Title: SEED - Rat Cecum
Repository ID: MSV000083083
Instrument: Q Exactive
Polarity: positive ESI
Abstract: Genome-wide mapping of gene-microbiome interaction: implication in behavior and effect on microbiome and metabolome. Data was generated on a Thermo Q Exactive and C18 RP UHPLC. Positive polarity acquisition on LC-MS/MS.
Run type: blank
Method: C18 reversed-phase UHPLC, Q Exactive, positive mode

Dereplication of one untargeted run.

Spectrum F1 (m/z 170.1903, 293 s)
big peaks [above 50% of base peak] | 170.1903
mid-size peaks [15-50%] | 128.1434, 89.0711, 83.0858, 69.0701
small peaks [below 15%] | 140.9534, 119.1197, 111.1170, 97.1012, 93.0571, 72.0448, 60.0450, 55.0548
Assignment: Main product ions: 128.1434 C8H18N+, 111.1170 C8H15+, 97.1012 C7H13+, 83.0858 C6H11+, 69.0701 C5H9+, 55.0548 C4H7+. Ion C11H24N+, likely [M+H]+ of C11H23N; structure open. Class: Organonitrogen compounds. Estimated probability 0.95.
Candidates for C11H23N [M+H]+, with the chance of each: CCCCCC=CCNCCC (in silico) 0.14; undec-10-en-1-amine, C=CCCCCCCCCCN 0.10; N-methyldec-2-en-1-amine, CCCCCCCC=CCNC 0.07; something else 0.69

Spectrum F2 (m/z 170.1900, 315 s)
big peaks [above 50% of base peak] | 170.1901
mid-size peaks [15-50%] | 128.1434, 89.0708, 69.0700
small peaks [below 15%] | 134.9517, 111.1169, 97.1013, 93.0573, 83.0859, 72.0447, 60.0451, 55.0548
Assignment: Ion C11H24N+, likely [M+H]+ of C11H23N; structure open. Class: Organonitrogen compounds. Estimated probability 0.95.
Candidates for C11H23N [M+H]+, with the chance of each: CCCCCC=CCNCCC (in silico) 0.14; undec-10-en-1-amine, C=CCCCCCCCCCN 0.10; N-methyldec-2-en-1-amine, CCCCCCCC=CCNC 0.07; something else 0.69

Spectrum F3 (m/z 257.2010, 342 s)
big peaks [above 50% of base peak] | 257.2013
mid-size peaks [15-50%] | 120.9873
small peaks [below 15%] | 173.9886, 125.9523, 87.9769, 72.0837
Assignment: Not annotated.

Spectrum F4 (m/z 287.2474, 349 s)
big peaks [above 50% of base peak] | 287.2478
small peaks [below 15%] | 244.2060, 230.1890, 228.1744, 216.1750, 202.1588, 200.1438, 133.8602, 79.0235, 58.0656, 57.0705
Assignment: Ion formula probably C19H31N2+. Estimated probability 0.80.
Candidates for C19H30N2 [M+H]+, with the chance of each: CN1CCc2c(cc(C(C)(C)C)cc2N2CCCCC2)C1 0.32; something else 0.68

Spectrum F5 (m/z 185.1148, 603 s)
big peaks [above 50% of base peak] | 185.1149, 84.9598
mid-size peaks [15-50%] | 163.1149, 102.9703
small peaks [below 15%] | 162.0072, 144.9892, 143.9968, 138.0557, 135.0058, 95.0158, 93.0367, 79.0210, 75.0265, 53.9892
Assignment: Unknown.

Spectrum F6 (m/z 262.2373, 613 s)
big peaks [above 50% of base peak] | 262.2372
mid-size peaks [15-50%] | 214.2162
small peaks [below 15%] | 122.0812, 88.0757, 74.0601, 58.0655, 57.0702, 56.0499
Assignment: The ion is C14H32NO3+. Estimated probability 0.98.

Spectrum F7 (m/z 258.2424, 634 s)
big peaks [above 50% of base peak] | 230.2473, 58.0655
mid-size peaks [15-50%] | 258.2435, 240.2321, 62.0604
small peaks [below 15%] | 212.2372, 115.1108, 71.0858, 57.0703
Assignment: Ion C15H32NO2+, likely [M+H]+ of C15H31NO2; structure open. Estimated probability 0.90.
Candidates for C15H31NO2 [M+H]+, with the chance of each: CCCCCCCCCCCCN(C=O)CCO (in silico) 0.20; something else 0.80
